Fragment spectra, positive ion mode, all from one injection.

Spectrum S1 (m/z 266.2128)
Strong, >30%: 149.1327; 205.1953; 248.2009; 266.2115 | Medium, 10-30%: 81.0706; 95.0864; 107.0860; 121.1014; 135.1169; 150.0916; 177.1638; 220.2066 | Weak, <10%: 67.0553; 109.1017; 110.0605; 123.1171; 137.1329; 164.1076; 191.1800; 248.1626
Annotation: The ion is C16H28NO2+. Observed at 40.1 min.
Peak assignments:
67.0553 = C5H7+ (loss of C11H21NO2)
81.0706 = C6H9+ (loss of C10H19NO2)
95.0864 = C7H11+ (loss of C9H17NO2)
107.0860 = C8H11+ (loss of C8H17NO2)
109.1017 = C8H13+ (loss of C8H15NO2)
110.0605 = C6H8NO+ (loss of C10H20O)
121.1014 = C9H13+ (loss of C7H15NO2)
123.1171 = C9H15+ (loss of C7H13NO2)
135.1169 = C10H15+ (loss of C6H13NO2)
137.1329 = C10H17+ (loss of C6H11NO2)
149.1327 = C11H17+ (loss of C5H11NO2)
150.0916 = C9H12NO+ (loss of C7H16O)
164.1076 = C10H14NO+ (loss of C6H14O)
177.1638 = C13H21+ (loss of C3H7NO2)
191.1800 = C14H23+ (loss of C2H5NO2)
205.1953 = C15H25+ (loss of CH3NO2)
220.2066 = C15H26N+ (loss of CH2O2)
248.2009 = C16H26NO+ (loss of H2O)
266.2115 = precursor

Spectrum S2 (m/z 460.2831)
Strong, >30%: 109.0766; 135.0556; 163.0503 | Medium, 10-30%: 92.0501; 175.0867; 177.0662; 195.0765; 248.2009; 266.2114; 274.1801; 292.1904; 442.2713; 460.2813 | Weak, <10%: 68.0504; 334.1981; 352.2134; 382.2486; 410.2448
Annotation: The ion is C25H38N3O5+. Observed at 40.1 min.
Peak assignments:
68.0504 = C4H6N+
92.0501 = C6H6N+
109.0766 = C6H9N2+
135.0556 = C7H7N2O+
163.0503 = C8H7N2O2+
175.0867 = C10H11N2O+
177.0662 = C9H9N2O2+
195.0765 = C9H11N2O3+
248.2009 = C16H26NO+
266.2114 = C16H28NO2+ (loss of C9H10N2O3)
274.1801 = C17H24NO2+ (loss of C8H14N2O3)
292.1904 = C17H26NO3+ (loss of C8H12N2O2)
352.2134 = C19H30NO5+ (loss of C6H8N2)
382.2486 = C23H32N3O2+ (loss of C2H6O3)
410.2448 = C24H32N3O3+ (loss of CH6O2)
442.2713 = C25H36N3O4+ (loss of H2O)
460.2813 = precursor

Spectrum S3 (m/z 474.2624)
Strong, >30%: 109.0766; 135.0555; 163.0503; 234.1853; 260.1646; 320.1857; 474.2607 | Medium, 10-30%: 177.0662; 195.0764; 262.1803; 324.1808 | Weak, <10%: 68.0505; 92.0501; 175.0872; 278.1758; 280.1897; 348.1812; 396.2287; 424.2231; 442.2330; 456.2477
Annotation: Ion C25H36N3O6+, likely [M+H]+ of C25H35N3O6; structure open. Observed at 40.1 min.
Peak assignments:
68.0505 = C4H6N+
92.0501 = C6H6N+
109.0766 = C6H9N2+
135.0555 = C7H7N2O+
163.0503 = C8H7N2O2+
175.0872 = C10H11N2O+
177.0662 = C9H9N2O2+
195.0764 = C9H11N2O3+
234.1853 = C15H24NO+
260.1646 = C16H22NO2+
262.1803 = C16H24NO2+
278.1758 = C16H24NO3+ (loss of C9H12N2O3)
320.1857 = C18H26NO4+ (loss of C7H10N2O2)
324.1808 = C17H26NO5+ (loss of C8H10N2O)
348.1812 = C19H26NO5+ (loss of C6H10N2O)
396.2287 = C23H30N3O3+ (loss of C2H6O3)
424.2231 = C24H30N3O4+ (loss of CH6O2)
442.2330 = C24H32N3O5+ (loss of CH4O)
474.2607 = precursor

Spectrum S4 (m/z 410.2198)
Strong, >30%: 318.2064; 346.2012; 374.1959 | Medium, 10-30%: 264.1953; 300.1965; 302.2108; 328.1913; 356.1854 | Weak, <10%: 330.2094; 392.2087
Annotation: Ion C21H32NO7+, likely [M+H]+ of C21H31NO7; structure open. Observed at 40.2 min.
Peak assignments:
264.1953 = C16H26NO2+ (loss of C5H6O5)
300.1965 = C19H26NO2+ (loss of C2H6O5)
302.2108 = C19H28NO2+ (loss of C2H4O5)
318.2064 = C19H28NO3+ (loss of C2H4O4)
328.1913 = C20H26NO3+ (loss of CH6O4)
346.2012 = C20H28NO4+ (loss of CH2O2 + H2O)
356.1854 = C21H26NO4+ (loss of 3 H2O)
374.1959 = C21H28NO5+ (loss of 2 H2O)
392.2087 = C21H30NO6+ (loss of H2O)

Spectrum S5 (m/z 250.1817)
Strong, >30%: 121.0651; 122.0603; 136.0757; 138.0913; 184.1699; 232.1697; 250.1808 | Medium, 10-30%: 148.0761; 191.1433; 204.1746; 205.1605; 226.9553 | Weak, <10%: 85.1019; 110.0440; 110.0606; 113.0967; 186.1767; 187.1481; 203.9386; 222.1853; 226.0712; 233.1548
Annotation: The ion is C15H24NO2+. Observed at 40.4 min.
Peak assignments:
85.1019 = C6H13+ (loss of C9H11NO2)
110.0606 = C6H8NO+ (loss of C9H16O)
113.0967 = C7H13O+ (loss of C8H11NO)
121.0651 = C8H9O+ (loss of C7H15NO)
122.0603 = C7H8NO+ (loss of C8H16O)
136.0757 = C8H10NO+ (loss of C7H14O)
138.0913 = C8H12NO+ (loss of C7H12O)
148.0761 = C9H10NO+ (loss of C6H14O)
184.1699 = C11H22NO+ (loss of C4H2O)
187.1481 = C14H19+ (loss of CH5NO2)
191.1433 = C13H19O+ (loss of C2H5NO)
204.1746 = C14H22N+ (loss of CH2O2)
222.1853 = C14H24NO+ (loss of CO)
232.1697 = C15H22NO+ (loss of H2O)
233.1548 = C15H21O2+ (loss of NH3)
250.1808 = precursor

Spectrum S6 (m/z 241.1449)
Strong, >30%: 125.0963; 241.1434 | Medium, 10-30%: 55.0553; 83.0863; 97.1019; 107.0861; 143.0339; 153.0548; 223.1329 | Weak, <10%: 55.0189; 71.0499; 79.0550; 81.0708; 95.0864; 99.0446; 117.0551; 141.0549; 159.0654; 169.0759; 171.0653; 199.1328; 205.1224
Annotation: The ion is C13H21O4+. Observed at 40.5 min.
Peak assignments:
55.0189 = C3H3O+ (loss of C10H18O3)
55.0553 = C4H7+ (loss of C9H14O4)
71.0499 = C4H7O+ (loss of C9H14O3)
79.0550 = C6H7+ (loss of C7H14O4)
81.0708 = C6H9+ (loss of C7H12O4)
83.0863 = C6H11+ (loss of C7H10O4)
95.0864 = C7H11+ (loss of C6H10O4)
97.1019 = C7H13+ (loss of C6H8O4)
99.0446 = C5H7O2+ (loss of C8H14O2)
107.0861 = C8H11+ (loss of C5H10O4)
117.0551 = C5H9O3+ (loss of C8H12O)
125.0963 = C8H13O+ (loss of C5H8O3)
141.0549 = C7H9O3+ (loss of C6H12O)
143.0339 = C6H7O4+ (loss of C7H14)
153.0548 = C8H9O3+ (loss of C5H12O)
159.0654 = C7H11O4+ (loss of C6H10)
171.0653 = C8H11O4+ (loss of C5H10)
199.1328 = C11H19O3+ (loss of C2H2O)
205.1224 = C13H17O2+ (loss of 2 H2O)
223.1329 = C13H19O3+ (loss of H2O)
241.1434 = precursor

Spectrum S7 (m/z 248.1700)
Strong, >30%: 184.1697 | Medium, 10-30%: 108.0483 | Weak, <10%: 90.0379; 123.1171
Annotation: Ion C12H26NO2S+, likely [M+H]+ of C12H25NO2S; structure open. Class: Fatty Acyls. Observed at 40.5 min.
Peak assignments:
90.0379 = C3H8NS+ (loss of C9H18O2)
108.0483 = C3H10NOS+ (loss of C9H16O)
123.1171 = C9H15+ (loss of C3H11NO2S)
184.1697 = C11H22NO+ (loss of CH4OS)

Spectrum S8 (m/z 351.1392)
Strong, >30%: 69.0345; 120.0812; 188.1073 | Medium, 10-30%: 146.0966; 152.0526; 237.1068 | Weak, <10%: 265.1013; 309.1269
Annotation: Ion C17H23N2O4S+, likely [M+H]+ of C17H22N2O4S; structure open. Class: Carboxylic acids and derivatives. Observed at 40.6 min.
Peak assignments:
69.0345 = C4H5O+
120.0812 = C8H10N+
146.0966 = C10H12N+
152.0526 = C8H10NS+ (loss of C9H13NO4)
188.1073 = C12H14NO+ (loss of C5H9NO3S)
237.1068 = C12H17N2OS+ (loss of C5H6O3)
265.1013 = C13H17N2O2S+ (loss of C4H6O2)
309.1269 = C15H21N2O3S+ (loss of C2H2O)

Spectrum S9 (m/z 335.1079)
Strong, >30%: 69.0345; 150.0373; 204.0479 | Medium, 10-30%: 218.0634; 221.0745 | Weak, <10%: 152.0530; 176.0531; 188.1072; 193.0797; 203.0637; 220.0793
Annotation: The ion is C16H19N2O4S+. Observed at 41.0 min.
Peak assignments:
69.0345 = C4H5O+
150.0373 = C8H8NS+ (loss of C8H11NO4)
152.0530 = C8H10NS+ (loss of C8H9NO4)
176.0531 = C10H10NS+ (loss of C6H9NO4)
188.1072 = C12H14NO+ (loss of C4H5NO3S)
193.0797 = C10H13N2S+ (loss of C6H6O4)
203.0637 = C11H11N2S+ (loss of C5H8O4)
204.0479 = C11H10NOS+ (loss of C5H9NO3)
218.0634 = C12H12NOS+ (loss of C4H7NO3)
220.0793 = C12H14NOS+ (loss of C4H5NO3)
221.0745 = C11H13N2OS+ (loss of C5H6O3)

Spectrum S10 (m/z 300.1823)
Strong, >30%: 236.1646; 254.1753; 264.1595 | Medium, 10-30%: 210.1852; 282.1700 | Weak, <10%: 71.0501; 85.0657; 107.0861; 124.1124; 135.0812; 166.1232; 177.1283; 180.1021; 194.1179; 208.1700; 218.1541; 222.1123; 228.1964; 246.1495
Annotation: The ion is C15H26NO5+. Observed at 41.0 min.
Peak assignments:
71.0501 = C4H7O+
85.0657 = C5H9O+
107.0861 = C8H11+ (loss of C7H15NO5)
124.1124 = C8H14N+ (loss of C7H12O5)
135.0812 = C9H11O+ (loss of C6H15NO4)
166.1232 = C10H16NO+ (loss of C5H10O4)
177.1283 = C12H17O+ (loss of C3H9NO4)
180.1021 = C10H14NO2+ (loss of C5H12O3)
194.1179 = C11H16NO2+ (loss of C4H10O3)
208.1700 = C13H22NO+ (loss of C2H4O4)
210.1852 = C13H24NO+ (loss of C2H2O4)
218.1541 = C14H20NO+ (loss of CH6O4)
222.1123 = C12H16NO3+ (loss of C3H10O2)
228.1964 = C13H26NO2+ (loss of C2O3)
236.1646 = C14H22NO2+ (loss of CH2O2 + H2O)
246.1495 = C15H20NO2+ (loss of 3 H2O)
254.1753 = C14H24NO3+ (loss of CH2O2)
264.1595 = C15H22NO3+ (loss of 2 H2O)
282.1700 = C15H24NO4+ (loss of H2O)

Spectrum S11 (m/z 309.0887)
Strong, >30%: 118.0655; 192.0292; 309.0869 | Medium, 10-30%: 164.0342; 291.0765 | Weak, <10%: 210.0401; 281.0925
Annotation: Ion C17H13N2O4+, likely [M+H]+ of C17H12N2O4; structure open. Observed at 41.4 min.
Peak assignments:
118.0655 = C8H8N+ (loss of C9H5NO4)
164.0342 = C8H6NO3+ (loss of C9H7NO)
192.0292 = C9H6NO4+ (loss of C8H7N)
281.0925 = C16H13N2O3+ (loss of CO)
291.0765 = C17H11N2O3+ (loss of H2O)
309.0869 = precursor

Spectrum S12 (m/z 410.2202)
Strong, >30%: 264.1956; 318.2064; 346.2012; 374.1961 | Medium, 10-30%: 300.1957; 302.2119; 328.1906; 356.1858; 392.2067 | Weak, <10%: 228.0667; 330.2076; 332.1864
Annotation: Ion C21H32NO7+, likely [M+H]+ of C21H31NO7; structure open. Observed at 41.6 min.
Peak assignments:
264.1956 = C16H26NO2+ (loss of C5H6O5)
300.1957 = C19H26NO2+ (loss of C2H6O5)
302.2119 = C19H28NO2+ (loss of C2H4O5)
318.2064 = C19H28NO3+ (loss of C2H4O4)
328.1906 = C20H26NO3+ (loss of CH6O4)
330.2076 = C20H28NO3+ (loss of CH4O4)
332.1864 = C19H26NO4+ (loss of C2H6O3)
346.2012 = C20H28NO4+ (loss of CH2O2 + H2O)
356.1858 = C21H26NO4+ (loss of 3 H2O)
374.1961 = C21H28NO5+ (loss of 2 H2O)
392.2067 = C21H30NO6+ (loss of H2O)

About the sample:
Organism: Streptomyces coelicolor
Instrument: Diones UltiMate 3000
Preparation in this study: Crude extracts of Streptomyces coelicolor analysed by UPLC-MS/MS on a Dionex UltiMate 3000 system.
Project: Streptomyces data August 2019
MassIVE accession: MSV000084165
